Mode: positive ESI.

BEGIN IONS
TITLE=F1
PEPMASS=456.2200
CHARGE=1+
81.070 12 C6H9+
105.010 17
107.085 14 C8H11+
119.085 13 C9H11+
121.101 13 C9H13+
124.076 24
142.086 68
163.075 13 C10H11O2+
214.144 12 C11H20NO3+
301.141 12
311.162 15
315.156 13
329.173 14
334.237 100 C20H32NO3+ (C2H2O6 lost)
339.157 16
357.130 13
357.168 28 C21H25O5+ (CH9NO4 lost)
375.141 21
375.179 27 C21H27O6+ (CH7NO3 lost)
385.162 27
393.146 14
403.134 13
403.176 48
420.228 26
421.142 25
421.192 43
438.239 84
439.205 16
END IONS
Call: Composition C22H34NO9+; not identified further. RT 5.7 min.

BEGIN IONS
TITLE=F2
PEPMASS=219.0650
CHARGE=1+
91.054 5 C7H7+ (C5H4O4 lost)
115.054 4 C9H7+ (C3H4O4 lost)
143.049 12 C10H7O+ (C2H4O3 lost)
159.044 10 C10H7O2+ (C2H4O2 lost)
160.052 33 C10H8O2+•
175.075 100 C11H11O2+ (CO2 lost)
187.039 20 C11H7O3+ (CH4O lost)
205.049 14 C11H9O4+ (CH2 lost)
219.065 19 C12H11O4+ precursor
END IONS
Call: Composition C12H11O4+; not identified further. RT 5.8 min.

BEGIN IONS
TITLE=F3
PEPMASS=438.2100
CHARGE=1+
107.085 15 C8H11+
109.065 14 C7H9O+
119.085 14 C9H11+
123.080 13 C8H11O+
133.101 13 C10H13+
135.080 14 C9H11O+
161.096 15 C11H13O+
187.111 13 C13H15O+
211.111 13 C15H15O+
293.153 14 C20H21O2+ (C2H11NO6 lost)
297.148 17 C19H21O3+ (C3H11NO5 lost)
311.163 29 C20H23O3+ (C2H9NO5 lost)
315.159 14 C19H23O4+ (C3H9NO4 lost)
329.137 13 C19H21O5+ (C3H11NO3 lost)
329.174 21 C20H25O4+ (C2H7NO4 lost)
339.159 33 C21H23O4+ (CH9NO4 lost)
343.154 17 C20H23O5+ (C2H9NO3 lost)
357.132 20 C20H21O6+ (C2H11NO2 lost)
357.169 57 C21H25O5+ (CH7NO3 lost)
357.207 14
367.153 26 C22H23O5+ (H9NO3 lost)
375.136 18
375.183 38
385.164 61 C22H25O6+ (2 H2O + NH3 lost)
385.202 18
403.137 18
403.176 100 C22H27O7+ (H2O + NH3 lost)
421.190 61
END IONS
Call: C22H32NO8+; most likely C22H28O8 as [M+NH4]+. No structure assigned. RT 5.8 min.
